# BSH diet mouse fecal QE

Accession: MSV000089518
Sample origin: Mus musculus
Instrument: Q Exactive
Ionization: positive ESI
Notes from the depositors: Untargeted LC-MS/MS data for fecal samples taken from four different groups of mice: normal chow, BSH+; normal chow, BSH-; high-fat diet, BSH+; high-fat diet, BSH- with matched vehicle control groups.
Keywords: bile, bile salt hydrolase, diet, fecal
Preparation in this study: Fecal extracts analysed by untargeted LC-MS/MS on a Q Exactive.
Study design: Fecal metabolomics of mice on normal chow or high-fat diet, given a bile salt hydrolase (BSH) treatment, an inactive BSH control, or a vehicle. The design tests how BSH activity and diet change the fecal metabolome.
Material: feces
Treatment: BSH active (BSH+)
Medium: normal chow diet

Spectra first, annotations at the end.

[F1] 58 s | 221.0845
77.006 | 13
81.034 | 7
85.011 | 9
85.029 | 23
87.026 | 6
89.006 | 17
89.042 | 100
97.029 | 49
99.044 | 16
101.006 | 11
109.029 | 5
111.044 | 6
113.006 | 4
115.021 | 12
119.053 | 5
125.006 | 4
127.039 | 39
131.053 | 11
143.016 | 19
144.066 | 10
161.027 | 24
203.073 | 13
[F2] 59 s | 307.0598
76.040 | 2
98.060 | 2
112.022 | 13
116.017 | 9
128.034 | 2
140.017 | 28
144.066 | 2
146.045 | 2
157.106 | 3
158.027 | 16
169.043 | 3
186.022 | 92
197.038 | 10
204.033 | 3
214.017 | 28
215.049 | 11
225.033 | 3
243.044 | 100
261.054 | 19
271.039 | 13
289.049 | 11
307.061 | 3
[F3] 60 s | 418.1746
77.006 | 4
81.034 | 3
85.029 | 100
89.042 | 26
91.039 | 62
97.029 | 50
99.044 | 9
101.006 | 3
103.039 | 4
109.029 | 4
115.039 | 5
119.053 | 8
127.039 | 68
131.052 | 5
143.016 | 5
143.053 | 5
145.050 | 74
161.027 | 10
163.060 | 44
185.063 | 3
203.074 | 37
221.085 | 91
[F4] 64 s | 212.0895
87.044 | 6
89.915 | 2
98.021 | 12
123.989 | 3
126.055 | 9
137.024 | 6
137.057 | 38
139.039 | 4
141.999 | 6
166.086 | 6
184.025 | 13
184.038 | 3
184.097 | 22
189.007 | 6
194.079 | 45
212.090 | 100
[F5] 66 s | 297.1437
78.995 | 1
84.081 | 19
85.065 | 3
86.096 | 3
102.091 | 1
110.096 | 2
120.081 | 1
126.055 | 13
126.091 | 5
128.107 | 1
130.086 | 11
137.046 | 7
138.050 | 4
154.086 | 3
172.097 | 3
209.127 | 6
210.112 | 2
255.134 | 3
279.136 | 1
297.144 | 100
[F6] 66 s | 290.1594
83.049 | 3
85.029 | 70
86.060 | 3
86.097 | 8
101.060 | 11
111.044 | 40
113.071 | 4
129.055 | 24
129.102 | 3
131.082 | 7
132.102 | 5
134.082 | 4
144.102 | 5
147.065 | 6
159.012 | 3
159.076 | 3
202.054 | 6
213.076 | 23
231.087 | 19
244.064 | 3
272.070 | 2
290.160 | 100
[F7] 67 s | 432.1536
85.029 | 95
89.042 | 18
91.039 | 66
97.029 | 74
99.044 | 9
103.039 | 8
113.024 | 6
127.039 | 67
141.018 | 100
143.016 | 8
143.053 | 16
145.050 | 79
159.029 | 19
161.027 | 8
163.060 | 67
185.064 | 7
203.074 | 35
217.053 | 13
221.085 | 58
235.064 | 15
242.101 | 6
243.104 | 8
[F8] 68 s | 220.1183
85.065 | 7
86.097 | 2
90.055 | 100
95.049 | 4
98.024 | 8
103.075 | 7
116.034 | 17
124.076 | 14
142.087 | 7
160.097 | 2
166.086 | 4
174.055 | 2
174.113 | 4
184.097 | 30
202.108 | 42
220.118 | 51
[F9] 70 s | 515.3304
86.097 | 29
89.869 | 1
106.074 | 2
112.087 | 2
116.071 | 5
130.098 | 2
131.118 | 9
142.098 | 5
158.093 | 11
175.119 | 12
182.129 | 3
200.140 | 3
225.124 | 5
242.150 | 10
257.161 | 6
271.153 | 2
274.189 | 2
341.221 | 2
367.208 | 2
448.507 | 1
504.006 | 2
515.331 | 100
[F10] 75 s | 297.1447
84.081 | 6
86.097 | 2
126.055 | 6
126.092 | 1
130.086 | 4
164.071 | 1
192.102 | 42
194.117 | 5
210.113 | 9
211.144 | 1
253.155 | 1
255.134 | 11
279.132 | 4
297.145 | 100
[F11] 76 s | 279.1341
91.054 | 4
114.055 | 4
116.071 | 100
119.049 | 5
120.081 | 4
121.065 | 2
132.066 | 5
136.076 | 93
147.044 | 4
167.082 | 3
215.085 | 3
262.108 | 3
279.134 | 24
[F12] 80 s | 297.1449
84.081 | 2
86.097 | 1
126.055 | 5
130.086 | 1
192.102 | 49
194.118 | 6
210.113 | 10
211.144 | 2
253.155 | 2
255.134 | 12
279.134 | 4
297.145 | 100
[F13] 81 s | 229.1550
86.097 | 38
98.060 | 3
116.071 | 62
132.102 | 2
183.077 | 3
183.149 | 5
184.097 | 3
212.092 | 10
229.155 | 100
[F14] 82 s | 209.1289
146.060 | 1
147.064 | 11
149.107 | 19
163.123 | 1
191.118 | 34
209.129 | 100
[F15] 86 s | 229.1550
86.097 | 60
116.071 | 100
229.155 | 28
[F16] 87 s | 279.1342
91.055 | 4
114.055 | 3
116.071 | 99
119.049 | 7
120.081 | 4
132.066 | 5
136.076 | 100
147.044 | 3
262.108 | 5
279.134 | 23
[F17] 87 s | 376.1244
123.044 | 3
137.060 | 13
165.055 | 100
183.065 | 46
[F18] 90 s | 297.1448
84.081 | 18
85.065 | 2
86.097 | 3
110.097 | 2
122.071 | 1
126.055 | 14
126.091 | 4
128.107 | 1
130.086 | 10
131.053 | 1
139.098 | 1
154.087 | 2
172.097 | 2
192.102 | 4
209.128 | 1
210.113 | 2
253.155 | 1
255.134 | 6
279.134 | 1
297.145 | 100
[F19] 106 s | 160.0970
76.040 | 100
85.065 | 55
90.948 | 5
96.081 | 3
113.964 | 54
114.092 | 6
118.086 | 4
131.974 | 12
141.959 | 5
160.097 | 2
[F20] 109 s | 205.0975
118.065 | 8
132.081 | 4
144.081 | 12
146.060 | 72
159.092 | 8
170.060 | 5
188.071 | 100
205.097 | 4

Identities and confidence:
F1 (221.0845): The ion is C9H17O4S+. Class: Organooxygen compounds.
Annotated peaks: 77.006 C2H5OS+ (C7H12O3 lost); 81.034 C5H5O+ (C4H12O3S lost); 85.011 C4H5S+ (C5H12O4 lost); 85.029 C4H5O2+ (C5H12O2S lost); 87.026 C4H7S+ (C5H10O4 lost); 89.006 C3H5OS+ (C6H12O3 lost); 89.042 C4H9S+ (C5H8O4 lost); 97.029 C5H5O2+ (C4H12O2S lost); 99.044 C5H7O2+ (C4H10O2S lost); 101.006 C4H5OS+ (C5H12O3 lost); 109.029 C6H5O2+ (C3H12O2S lost); 111.044 C6H7O2+ (C3H10O2S lost); 113.006 C5H5OS+ (C4H12O3 lost); 115.021 C5H7OS+ (C4H10O3 lost); 119.053 C5H11OS+ (C4H6O3 lost); 125.006 C6H5OS+ (C3H12O3 lost); 127.039 C6H7O3+ (C3H10OS lost); 131.053 C6H11OS+ (C3H6O3 lost); 143.016 C6H7O2S+ (C3H10O2 lost); 161.027 C6H9O3S+ (C3H8O lost); 203.073 C9H15O3S+ (H2O lost)
F2 (307.0598): Likely formula C10H14N2O7S ([M+H]+, ion C10H15N2O7S+). Class: Carboxylic acids and derivatives.
Annotated peaks: 112.022 C5H6NS+ (C5H9NO7 lost); 116.017 C4H6NOS+ (C6H9NO6 lost); 140.017 C6H6NOS+ (C4H9NO6 lost); 158.027 C6H8NO2S+ (C4H7NO5 lost); 186.022 C7H8NO3S+ (C3H7NO4 lost); 197.038 C8H9N2O2S+ (C2H6O5 lost); 214.017 C8H8NO4S+ (C2H7NO3 lost); 215.049 C8H11N2O3S+ (C2H4O4 lost); 243.044 C9H11N2O4S+ (CH2O2 + H2O lost); 261.054 C9H13N2O5S+ (CH2O2 lost); 271.039 C10H11N2O5S+ (2 H2O lost); 289.049 C10H13N2O6S+ (H2O lost); 307.061 C10H15N2O7S+ precursor
F3 (418.1746): Likely formula C15H28O10S ([M+NH4]+, ion C15H32NO10S+). Class: Organooxygen compounds.
Annotated peaks: 77.006 C2H5OS+; 85.029 C4H5O2+; 89.042 C4H9S+; 91.039 C3H7O3+; 97.029 C5H5O2+; 99.044 C5H7O2+; 109.029 C6H5O2+; 115.039 C5H7O3+; 119.053 C5H11OS+; 127.039 C6H7O3+; 131.052 C6H11OS+; 143.016 C6H7O2S+; 143.053 C7H11OS+; 145.050 C6H9O4+; 161.027 C6H9O3S+; 163.060 C6H11O5+; 203.074 C9H15O3S+; 221.085 C9H17O4S+ (C6H15NO6 lost)
Structure candidates for C15H28O10S [M+NH4]+, most likely first: CC(C)SC1OC(CO)C(O)C(O)C1OC1OC(CO)C(O)C(O)C1O (10%); CC(C)SC1OC(CO)C(OC2OC(CO)C(O)C(O)C2O)C(O)C1O (in silico) (4%); not listed (86%)
F4 (212.0895): Likely formula C8H15NO4 ([M+Na]+, ion C8H15NNaO4+). Estimated probability 0.90.
Annotated peaks: 87.044 C4H7O2+ (C4H8NNaO2 lost); 98.021 C2H5NNaO2+ (C6H10O2 lost); 126.055 C6H8NO2+ (C2H7NaO2 lost); 137.057 C6H10NaO2+ (C2H5NO2 lost); 139.039 C7H7O3+ (CH8NNaO lost); 194.079 C8H13NNaO3+ (H2O lost); 212.090 C8H15NNaO4+ precursor
F5 (297.1437): Likely formula C14H20N2O5 ([M+H]+, ion C14H21N2O5+). Class: Carboxylic acids and derivatives.
Annotated peaks: 84.081 C5H10N+; 85.065 C5H9O+; 86.096 C5H12N+; 102.091 C5H12NO+ (C9H9NO4 lost); 110.096 C7H12N+ (C7H9NO5 lost); 120.081 C8H10N+ (C6H11NO5 lost); 126.055 C6H8NO2+ (C8H13NO3 lost); 126.091 C7H12NO+ (C7H9NO4 lost); 128.107 C7H14NO+ (C7H7NO4 lost); 130.086 C6H12NO2+ (C8H9NO3 lost); 154.086 C8H12NO2+ (C6H9NO3 lost); 172.097 C8H14NO3+ (C6H7NO2 lost); 210.112 C11H16NO3+ (C3H5NO2 lost); 255.134 C12H19N2O4+ (C2H2O lost); 297.144 C14H21N2O5+ precursor
Structure candidates, most likely first: CC(=O)NC(CCCCn1ccc(=O)c(O)c1C)C(=O)O as [M+H]+ (in silico) (7%); CC(=O)NC(CCCC[n+]1cc(O)cc(CO)c1)C(=O)O as [M]+ (6%); CC(=O)NC(CCCCn1cc(O)c(=O)cc1C)C(=O)O as [M+H]+ (in silico) (5%); not listed (82%)
F6 (290.1594): Fragments are those of a acylcarnitine. Mass fits CAR 6:1;O2, C13H23NO6, as [M+H]+. The places of the oxygens and of any double bond are not determined.
Annotated peaks: 83.049 C5H7O+; 85.029 C4H5O2+; 86.060 C4H8NO+; 86.097 C5H12N+; 101.060 C5H9O2+ (C8H15NO4 lost); 111.044 C6H7O2+ (C7H17NO4 lost); 129.055 C6H9O3+ (C7H15NO3 lost); 132.102 C6H14NO2+ (C7H10O4 lost); 134.082 C5H12NO3+ (C8H12O3 lost); 144.102 C7H14NO2+ (C6H10O4 lost); 147.065 C6H11O4+ (C7H13NO2 lost); 213.076 C10H13O5+ (C3H11NO lost); 231.087 C10H15O6+ (C3H9N lost); 290.160 C13H24NO6+ precursor
F7 (432.1536): Likely formula C15H26O11S ([M+NH4]+, ion C15H30NO11S+). Class: Organooxygen compounds.
Annotated peaks: 85.029 C4H5O2+; 89.042 C4H9S+; 91.039 C3H7O3+; 97.029 C5H5O2+; 99.044 C5H7O2+; 103.039 C4H7O3+; 113.024 C5H5O3+; 127.039 C6H7O3+; 141.018 C6H5O4+; 143.016 C6H7O2S+; 143.053 C7H11OS+; 145.050 C6H9O4+; 159.029 C6H7O5+; 161.027 C6H9O3S+; 163.060 C6H11O5+; 185.064 C9H13O2S+; 203.074 C9H15O3S+; 217.053 C9H13O4S+; 221.085 C9H17O4S+; 235.064 C9H15O5S+ (C6H15NO6 lost)
F8 (220.1183): [M+H]+, C9H17NO5, CC(C)(CO)C(O)C(=O)NCCC(=O)O, pantothenic acid [level 2]. Class: Organic oxygen compounds > Organooxygen compounds.
Annotated peaks: 85.065 C5H9O+ (C4H9NO4 lost); 86.097 C5H12N+ (C4H6O5 lost); 90.055 C3H8NO2+ (C6H10O3 lost); 95.049 C6H7O+ (C3H11NO4 lost); 98.024 C4H4NO2+ (C5H14O3 lost); 103.075 C5H11O2+ (C4H7NO3 lost); 116.034 C4H6NO3+ (C5H12O2 lost); 124.076 C7H10NO+ (C2H8O4 lost); 142.087 C7H12NO2+ (C2H6O3 lost); 160.097 C7H14NO3+ (C2H4O2 lost); 166.086 C9H12NO2+ (3 H2O lost); 174.113 C8H16NO3+ (CH2O2 lost); 184.097 C9H14NO3+ (2 H2O lost); 202.108 C9H16NO4+ (H2O lost); 220.118 C9H18NO5+ precursor
F9 (515.3304): Likely formula C22H42N8O6 ([M+H]+, ion C22H43N8O6+). Class: Polypeptides. Estimated probability 0.98.
Annotated peaks: 86.097 C5H12N+; 112.087 C5H10N3+; 116.071 C5H10NO2+; 130.098 C5H12N3O+; 131.118 C6H15N2O+; 142.098 C6H12N3O+; 158.093 C6H12N3O2+; 175.119 C6H15N4O2+; 182.129 C9H16N3O+; 200.140 C9H18N3O2+; 225.124 C11H17N2O3+; 242.150 C11H20N3O3+; 257.161 C11H21N4O3+; 367.208 C16H27N6O4+ (C6H16N2O2 lost); 515.331 C22H43N8O6+ precursor
Structure candidates for C22H42N8O6 [M+H]+, most likely first: CC(C)CC(N)C(=O)NC(CCC(N)=O)C(=O)NC(C(=O)NC(CCCNC(=N)N)C(=O)O)C(C)C (in silico) (8%); CCC(C)C(N)C(=O)NC(CCC(N)=O)C(=O)NC(C(=O)NC(CCCNC(=N)N)C(=O)O)C(C)C (in silico) (3%); not listed (89%)
F10 (297.1447): Likely formula C14H20N2O5 ([M+H]+, ion C14H21N2O5+). Class: Carboxylic acids and derivatives.
Annotated peaks: 84.081 C5H10N+; 86.097 C5H12N+; 126.055 C6H8NO2+ (C8H13NO3 lost); 130.086 C6H12NO2+ (C8H9NO3 lost); 192.102 C11H14NO2+ (C3H7NO3 lost); 194.117 C11H16NO2+ (C3H5NO3 lost); 210.113 C11H16NO3+ (C3H5NO2 lost); 255.134 C12H19N2O4+ (C2H2O lost); 297.145 C14H21N2O5+ precursor
Structure candidates for C14H20N2O5 [M+H]+, most likely first: CC(=O)NC(CCCCn1cc(O)c(=O)cc1C)C(=O)O (in silico) (7%); CC(=O)NC(CCCCn1ccc(=O)c(O)c1C)C(=O)O (in silico) (5%); CC(=O)NC(CCCCNCC(=O)c1ccco1)C(=O)O (in silico) (4%); not listed (84%)
F11 (279.1341): [M+H]+ of tyrosyl-proline (C14H18N2O4); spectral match. NC(Cc1ccc(O)cc1)C(=O)N1CCCC1C(=O)O.
Annotated peaks: 91.054 C7H7+ benzyl/tropylium; 114.055 C5H8NO2+ (C9H11NO2 lost); 116.071 C5H10NO2+ (C9H9NO2 lost); 119.049 C8H7O+ (C6H12N2O3 lost); 121.065 C8H9O+ (C6H10N2O3 lost); 136.076 C8H10NO+ tyrosine immonium; 147.044 C9H7O2+ (C5H12N2O2 lost); 262.108 C14H16NO4+ (NH3 lost); 279.134 C14H19N2O4+ precursor
F12 (297.1449): Likely formula C14H20N2O5 ([M+H]+, ion C14H21N2O5+). Class: Carboxylic acids and derivatives.
Annotated peaks: 84.081 C5H10N+; 126.055 C6H8NO2+ (C8H13NO3 lost); 192.102 C11H14NO2+ (C3H7NO3 lost); 194.118 C11H16NO2+ (C3H5NO3 lost); 210.113 C11H16NO3+ (C3H5NO2 lost); 253.155 C13H21N2O3+ (CO2 lost); 255.134 C12H19N2O4+ (C2H2O lost); 279.134 C14H19N2O4+ (H2O lost); 297.145 C14H21N2O5+ precursor
Structure candidates for C14H20N2O5 [M+H]+, most likely first: CC(=O)NC(CCCCn1cc(O)c(=O)cc1C)C(=O)O (in silico) (10%); CC(=O)NC(CCCCn1ccc(=O)c(O)c1C)C(=O)O (in silico) (5%); CC(=O)NC(CCCCNCC(=O)c1ccco1)C(=O)O (in silico) (3%); not listed (82%)
F13 (229.1550): Likely formula C11H20N2O3 ([M+H]+, ion C11H21N2O3+).
Annotated peaks: 86.097 C5H12N+ (C6H9NO3 lost); 98.060 C5H8NO+ (C6H13NO2 lost); 116.071 C5H10NO2+ (C6H11NO lost); 183.149 C10H19N2O+ (CH2O2 lost); 184.097 C9H14NO3+ (C2H7N lost); 229.155 C11H21N2O3+ precursor
Structure candidates for C11H20N2O3 [M+H]+, most likely first: H-Ile-Pro-OH, CCC(C)C(N)C(=O)N1CCCC1C(=O)O (17%); Leucylproline, CC(C)CC(N)C(=O)N1CCCC1C(=O)O (14%); not listed (69%)
F14 (209.1289): The ion is C11H17N2O2+.
Annotated peaks: 146.060 C9H8NO+ (C2H9NO lost); 149.107 C9H13N2+ (C2H4O2 lost); 191.118 C11H15N2O+ (H2O lost); 209.129 C11H17N2O2+ precursor
F15 (229.1550): Likely formula C11H20N2O3 ([M+H]+, ion C11H21N2O3+). Class: Carboxylic acids and derivatives.
Annotated peaks: 86.097 C5H12N+ (C6H9NO3 lost); 116.071 C5H10NO2+ (C6H11NO lost); 229.155 C11H21N2O3+ precursor
Structure candidates for C11H20N2O3 [M+H]+, most likely first: H-Ile-Pro-OH, CCC(C)C(N)C(=O)N1CCCC1C(=O)O (29%); Leucylproline, CC(C)CC(N)C(=O)N1CCCC1C(=O)O (17%); not listed (54%)
F16 (279.1342): Level 2: tyrosyl-proline | C14H18N2O4 | [M+H]+ | NC(Cc1ccc(O)cc1)C(=O)N1CCCC1C(=O)O.
Annotated peaks: 91.055 C7H7+ benzyl/tropylium; 114.055 C5H8NO2+ (C9H11NO2 lost); 116.071 C5H10NO2+ (C9H9NO2 lost); 119.049 C8H7O+ (C6H12N2O3 lost); 136.076 C8H10NO+ tyrosine immonium; 147.044 C9H7O2+ (C5H12N2O2 lost); 262.108 C14H16NO4+ (NH3 lost); 279.134 C14H19N2O4+ precursor
F17 (376.1244): Likely formula C15H18O10 ([M+NH4]+, ion C15H22NO10+). Class: Organooxygen compounds. Estimated probability 1.00.
Annotated peaks: 137.060 C8H9O2+; 165.055 C9H9O3+; 183.065 C9H11O4+ (C6H11NO6 lost)
Structure candidates for C15H18O10 [M+NH4]+, most likely first: O=C(O)CCc1cc(O)cc(OC2OC(C(=O)O)C(O)C(O)C2O)c1 (8%); O=C(CCc1cc(O)cc(O)c1)OC1OC(C(=O)O)C(O)C(O)C1O (in silico) (3%); not listed (89%)
F18 (297.1448): Likely formula C14H20N2O5 ([M+H]+, ion C14H21N2O5+). Class: Carboxylic acids and derivatives.
Annotated peaks: 84.081 C5H10N+; 85.065 C5H9O+; 86.097 C5H12N+; 110.097 C7H12N+ (C7H9NO5 lost); 126.055 C6H8NO2+ (C8H13NO3 lost); 126.091 C7H12NO+ (C7H9NO4 lost); 128.107 C7H14NO+ (C7H7NO4 lost); 130.086 C6H12NO2+ (C8H9NO3 lost); 154.087 C8H12NO2+ (C6H9NO3 lost); 172.097 C8H14NO3+ (C6H7NO2 lost); 192.102 C11H14NO2+ (C3H7NO3 lost); 209.128 C11H17N2O2+ (C3H4O3 lost); 210.113 C11H16NO3+ (C3H5NO2 lost); 253.155 C13H21N2O3+ (CO2 lost); 255.134 C12H19N2O4+ (C2H2O lost); 279.134 C14H19N2O4+ (H2O lost); 297.145 C14H21N2O5+ precursor
Structure candidates, most likely first: CC(=O)NC(CCCCn1cc(O)c(=O)cc1C)C(=O)O as [M+H]+ (in silico) (7%); CC(=O)NC(CCCC[n+]1cc(O)cc(CO)c1)C(=O)O as [M]+ (4%); CC(=O)NC(CCCCn1ccc(=O)c(O)c1C)C(=O)O as [M+H]+ (in silico) (4%); not listed (85%)
F19 (160.0970): Likely formula C7H13NO3 ([M+H]+, ion C7H14NO3+). Class: Carboxylic acids and derivatives. Estimated probability 1.00.
Annotated peaks: 76.040 C2H6NO2+ (C5H8O lost); 85.065 C5H9O+ (C2H5NO2 lost); 114.092 C6H12NO+ (CH2O2 lost); 118.086 C5H12NO2+ (C2H2O lost); 160.097 C7H14NO3+ precursor
Structure candidates for C7H13NO3 [M+H]+, most likely first: Gly-C5:0, CCCCC(=O)NCC(=O)O (7%); Isovalerylglycine, CC(C)CC(=O)NCC(=O)O (7%); not listed (86%)
F20 (205.0975): Level 2: Tryptophan | C11H12N2O2 | [M+H]+ | c1cccc2[nH]cc(CC(N)C(=O)O)c12 The isomer O=C(O)CNCc1c[nH]c2ccccc12 fits about as well.
Annotated peaks: 118.065 C8H8N+ (C3H5NO2 lost); 132.081 C9H10N+ (C2H3NO2 lost); 144.081 C10H10N+ (CH3NO2 lost); 146.060 C9H8NO+ (C2H5NO lost); 159.092 C10H11N2+ (CH2O2 lost); 170.060 C11H8NO+ (H2O + NH3 lost); 188.071 C11H10NO2+ (NH3 lost); 205.097 C11H13N2O2+ precursor
